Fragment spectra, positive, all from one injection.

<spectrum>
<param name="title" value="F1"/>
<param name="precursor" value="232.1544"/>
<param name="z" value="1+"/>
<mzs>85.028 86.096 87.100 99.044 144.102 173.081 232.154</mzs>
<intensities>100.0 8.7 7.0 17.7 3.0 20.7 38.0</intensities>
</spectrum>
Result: [M+H]+ of CAR 4:0, C11H21NO4 (rule-based lipid annotation). tR 2.2 min.
Peaks:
232.154 C11H22NO4+ precursor
173.081 C8H13O4+ (loss of C3H9N)
99.044 C5H7O2+
86.096 C5H12N+
85.028 C4H5O2+

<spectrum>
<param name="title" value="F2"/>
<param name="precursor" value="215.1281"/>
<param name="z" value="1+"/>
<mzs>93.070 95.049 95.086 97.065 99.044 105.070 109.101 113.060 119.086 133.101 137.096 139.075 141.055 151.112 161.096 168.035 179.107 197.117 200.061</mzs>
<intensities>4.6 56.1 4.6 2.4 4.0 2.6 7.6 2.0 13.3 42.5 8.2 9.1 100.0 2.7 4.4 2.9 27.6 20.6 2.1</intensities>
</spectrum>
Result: C11H19O4+; most likely C11H18O4 as [M+H]+. No structure assigned. Confidence 0.99. tR 2.4 min.
Peaks:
197.117 C11H17O3+ (loss of H2O)
179.107 C11H15O2+ (loss of 2 H2O)
161.096 C11H13O+ (loss of 3 H2O)
141.055 C7H9O3+ (loss of C4H10O)
139.075 C8H11O2+ (loss of C3H8O2)
137.096 C9H13O+ (loss of C2H6O3)
133.101 C10H13+ (loss of CH6O4)
119.086 C9H11+ (loss of C2H8O4)
109.101 C8H13+
95.086 C7H11+
95.049 C6H7O+
93.070 C7H9+

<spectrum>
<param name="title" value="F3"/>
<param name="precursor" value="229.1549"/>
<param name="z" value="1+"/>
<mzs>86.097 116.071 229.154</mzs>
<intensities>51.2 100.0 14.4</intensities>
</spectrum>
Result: C11H21N2O3+; most likely C11H20N2O3 as [M+H]+. No structure assigned. Class: Carboxylic acids and derivatives. Confidence 0.99. tR 2.6 min.
Structure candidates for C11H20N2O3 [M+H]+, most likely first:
H-Ile-Pro-OH, CCC(C)C(N)C(=O)N1CCCC1C(=O)O: 29%
Leucylproline, CC(C)CC(N)C(=O)N1CCCC1C(=O)O: 17%
none of these: 54%
Peaks:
229.154 C11H21N2O3+ precursor
116.071 C5H10NO2+
86.097 C5H12N+

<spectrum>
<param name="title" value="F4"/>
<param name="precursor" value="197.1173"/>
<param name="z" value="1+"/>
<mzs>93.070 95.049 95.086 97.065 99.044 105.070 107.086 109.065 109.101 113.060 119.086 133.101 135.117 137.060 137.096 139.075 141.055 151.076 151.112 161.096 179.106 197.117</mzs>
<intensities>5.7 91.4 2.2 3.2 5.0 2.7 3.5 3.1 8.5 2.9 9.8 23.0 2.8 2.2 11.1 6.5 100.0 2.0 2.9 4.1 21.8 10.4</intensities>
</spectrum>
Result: Composition C11H17O3+; not identified further. Confidence 1.00. tR 2.5 min.
Peaks:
197.117 C11H17O3+ precursor
179.106 C11H15O2+ (loss of H2O)
161.096 C11H13O+ (loss of 2 H2O)
141.055 C7H9O3+ (loss of C4H8)
139.075 C8H11O2+ (loss of C3H6O)
137.096 C9H13O+ (loss of C2H4O2)
133.101 C10H13+ (loss of CH2O2 + H2O)
119.086 C9H11+ (loss of C2H6O3)
109.101 C8H13+ (loss of C3H4O3)
99.044 C5H7O2+ (loss of C6H10O)
95.049 C6H7O+
93.070 C7H9+

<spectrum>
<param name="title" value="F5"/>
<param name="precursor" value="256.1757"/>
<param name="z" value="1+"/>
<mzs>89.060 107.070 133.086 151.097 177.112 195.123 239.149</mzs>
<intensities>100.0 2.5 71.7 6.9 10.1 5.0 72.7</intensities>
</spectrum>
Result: pentaethylene glycol, OCCOCCOCCOCCOCCO; C10H22O6, [M+NH4]+. No standard was run. Class: Organooxygen compounds. Confidence 0.91. tR 2.4 min.
Structure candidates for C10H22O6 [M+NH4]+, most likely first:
pentaethylene glycol, OCCOCCOCCOCCOCCO: 91%
none of these: 9%
Peaks:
239.149 C10H23O6+ (loss of NH3)
195.123 C8H19O5+ (*OCCOCCOCCOCCO)
177.112 C8H17O4+ (*CCOCCOCCOCCO)
151.097 C6H15O4+ (*OCCOCCOCCO)
133.086 C6H13O3+ (*CCOCCOCCO)
89.060 C4H9O2+ (*CCOCCO)

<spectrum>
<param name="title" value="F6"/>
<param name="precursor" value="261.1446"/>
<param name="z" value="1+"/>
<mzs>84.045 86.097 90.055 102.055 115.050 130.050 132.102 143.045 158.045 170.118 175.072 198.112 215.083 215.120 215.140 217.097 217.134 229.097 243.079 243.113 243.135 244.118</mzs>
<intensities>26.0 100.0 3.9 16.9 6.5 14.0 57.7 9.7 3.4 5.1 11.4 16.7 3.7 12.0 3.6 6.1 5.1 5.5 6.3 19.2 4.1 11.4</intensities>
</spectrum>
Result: C11H21N2O5+; most likely C11H20N2O5 as [M+H]+. No structure assigned. Class: Carboxylic acids and derivatives. Confidence 0.96. tR 2.6 min.
Structure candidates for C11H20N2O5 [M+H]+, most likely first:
gamma-Glutamylleucine, CC(C)CC(NC(=O)CCC(N)C(=O)O)C(=O)O: 30%
gamma-Glu-Ile, CCC(C)C(NC(=O)CCC(N)C(=O)O)C(=O)O: 11%
none of these: 59%
Peaks:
244.118 C11H18NO5+ (loss of NH3)
198.112 C10H16NO3+ (loss of CH5NO2)
175.072 C6H11N2O4+ (loss of C5H10O)
170.118 C9H16NO2+ (loss of C2H5NO3)
143.045 C5H7N2O3+
132.102 C6H14NO2+
130.050 C5H8NO3+
115.050 C4H7N2O2+
102.055 C4H8NO2+
86.097 C5H12N+
84.045 C4H6NO+

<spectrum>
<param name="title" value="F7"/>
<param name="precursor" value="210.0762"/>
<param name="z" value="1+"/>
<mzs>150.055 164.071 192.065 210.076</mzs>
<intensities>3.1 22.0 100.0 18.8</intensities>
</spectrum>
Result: C10H12NO4+; most likely C10H11NO4 as [M+H]+. No structure assigned. Confidence 0.85. tR 2.2 min.
Structure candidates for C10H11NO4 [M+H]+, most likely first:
4-Hydroxyphenylacetylglycine, O=C(O)CNC(=O)Cc1ccc(O)cc1: 13%
N-Formyl-tyrosine, O=CNC(Cc1ccc(O)cc1)C(=O)O: 3%
none of these: 84%
Peaks:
210.076 C10H12NO4+ precursor
192.065 C10H10NO3+ (loss of H2O)
164.071 C9H10NO2+ (loss of CH2O2)

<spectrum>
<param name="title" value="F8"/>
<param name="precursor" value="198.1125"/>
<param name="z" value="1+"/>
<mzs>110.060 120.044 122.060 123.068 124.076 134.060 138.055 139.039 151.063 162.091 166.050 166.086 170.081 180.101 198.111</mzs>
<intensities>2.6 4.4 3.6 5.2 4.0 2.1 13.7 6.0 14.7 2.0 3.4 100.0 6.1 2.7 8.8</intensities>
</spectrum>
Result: C10H16NO3+; most likely C10H15NO3 as [M+H]+. No structure assigned. Confidence 0.95. tR 2.1 min.
Peaks:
198.111 C10H16NO3+ precursor
170.081 C8H12NO3+ (loss of C2H4)
166.086 C9H12NO2+ (loss of CH4O)
151.063 C8H9NO2+•
139.039 C7H7O3+ (loss of C3H9N)
138.055 C7H8NO2+ (loss of C3H8O)
120.044 C7H6NO+ (loss of C3H10O2)

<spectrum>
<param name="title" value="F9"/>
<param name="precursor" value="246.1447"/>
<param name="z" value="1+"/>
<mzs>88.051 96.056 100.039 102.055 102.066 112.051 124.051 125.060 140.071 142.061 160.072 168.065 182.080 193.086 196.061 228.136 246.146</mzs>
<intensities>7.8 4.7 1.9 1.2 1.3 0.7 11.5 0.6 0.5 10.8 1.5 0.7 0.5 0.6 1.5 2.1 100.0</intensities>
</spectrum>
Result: Ion formula probably C10H20N3O4+. Another ion of the same compound would help confirm this. Confidence 0.59. tR 2.4 min.
Peaks:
246.146 C10H20N3O4+ precursor
182.080 C9H12NO3+ (loss of CH8N2O)
168.065 C8H10NO3+ (loss of C2H10N2O)
160.072 C5H10N3O3+ (loss of C5H10O)
142.061 C5H8N3O2+
140.071 C7H10NO2+
125.060 C7H9O2+
124.051 C5H6N3O+
112.051 C4H6N3O+
102.066 C3H8N3O+
102.055 C4H8NO2+
100.039 C4H6NO2+
96.056 C4H6N3+

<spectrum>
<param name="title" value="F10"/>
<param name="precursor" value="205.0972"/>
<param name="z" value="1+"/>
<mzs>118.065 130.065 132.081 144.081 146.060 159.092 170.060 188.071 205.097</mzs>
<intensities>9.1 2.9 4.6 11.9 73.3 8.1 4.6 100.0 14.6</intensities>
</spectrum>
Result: Neutral formula C11H12N2O2 ([M+H]+); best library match Tryptophan, SMILES NC(Cc1c[nH]c2ccccc12)C(=O)O. Could also be O=C(O)CNCc1c[nH]c2ccccc12. Belongs to Indoles and derivatives. tR 2.6 min.
Peaks:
205.097 C11H13N2O2+ precursor
188.071 C11H10NO2+ (loss of NH3)
170.060 C11H8NO+ (loss of H2O + NH3)
159.092 C10H11N2+ (loss of CH2O2)
146.060 C9H8NO+ (loss of C2H5NO)
144.081 C10H10N+ (loss of CH3NO2)
132.081 C9H10N+ (loss of C2H3NO2)
130.065 C9H8N+ (loss of C2H5NO2)
118.065 C8H8N+ (loss of C3H5NO2)

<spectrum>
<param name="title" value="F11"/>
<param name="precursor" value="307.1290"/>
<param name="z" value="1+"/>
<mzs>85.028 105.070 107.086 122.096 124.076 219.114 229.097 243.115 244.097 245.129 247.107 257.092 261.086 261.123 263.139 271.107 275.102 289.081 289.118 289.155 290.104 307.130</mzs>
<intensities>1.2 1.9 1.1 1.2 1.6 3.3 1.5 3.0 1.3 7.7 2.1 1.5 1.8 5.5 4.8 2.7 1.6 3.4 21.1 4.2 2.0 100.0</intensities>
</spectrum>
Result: Composition C15H19N2O5+; not identified further. Confidence 0.99. tR 2.2 min.
Peaks:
307.130 C15H19N2O5+ precursor
289.118 C15H17N2O4+ (loss of H2O)
275.102 C14H15N2O4+ (loss of CH4O)
271.107 C15H15N2O3+ (loss of 2 H2O)
263.139 C14H19N2O3+ (loss of CO2)
261.123 C14H17N2O3+ (loss of CH2O2)
261.086 C13H13N2O4+ (loss of C2H6O)
257.092 C14H13N2O3+ (loss of CH6O2)
247.107 C13H15N2O3+ (loss of C2H4O2)
245.129 C14H17N2O2+ (loss of CH2O3)
244.097 C14H14NO3+ (loss of CH5NO2)
229.097 C13H13N2O2+ (loss of C2H6O3)
219.114 C12H15N2O2+ (loss of C3H4O3)
124.076 C7H10NO+
122.096 C8H12N+
107.086 C8H11+
105.070 C8H9+
85.028 C4H5O2+

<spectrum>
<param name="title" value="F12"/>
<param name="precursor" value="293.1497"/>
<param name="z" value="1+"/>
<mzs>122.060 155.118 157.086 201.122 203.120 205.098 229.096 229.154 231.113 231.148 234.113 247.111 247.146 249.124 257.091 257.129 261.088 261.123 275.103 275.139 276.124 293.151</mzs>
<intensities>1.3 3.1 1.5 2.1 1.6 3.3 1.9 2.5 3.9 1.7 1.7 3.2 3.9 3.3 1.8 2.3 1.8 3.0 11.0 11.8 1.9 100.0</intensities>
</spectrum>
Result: Composition C15H21N2O4+; not identified further. Confidence 0.99. tR 2.6 min.
Peaks:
293.151 C15H21N2O4+ precursor
276.124 C15H18NO4+ (loss of NH3)
275.139 C15H19N2O3+ (loss of H2O)
261.123 C14H17N2O3+ (loss of CH4O)
257.129 C15H17N2O2+ (loss of 2 H2O)
249.124 C13H17N2O3+ (loss of C2H4O)
234.113 C13H16NO3+ (loss of C2H5NO)
231.148 C14H19N2O+ (loss of CH2O3)
231.113 C13H15N2O2+ (loss of C2H6O2)
229.096 C13H13N2O2+ (loss of C2H8O2)
205.098 C11H13N2O2+ (loss of C4H8O2)
201.122 C9H17N2O3+ (loss of C6H4O)
157.086 C8H13O3+
155.118 C8H15N2O+
122.060 C7H8NO+

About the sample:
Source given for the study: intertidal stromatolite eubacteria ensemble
Mass spectrometer: Q Exactive
Setting: marine water
Site: S9
Material: pool water (dissolved organic matter)
Method: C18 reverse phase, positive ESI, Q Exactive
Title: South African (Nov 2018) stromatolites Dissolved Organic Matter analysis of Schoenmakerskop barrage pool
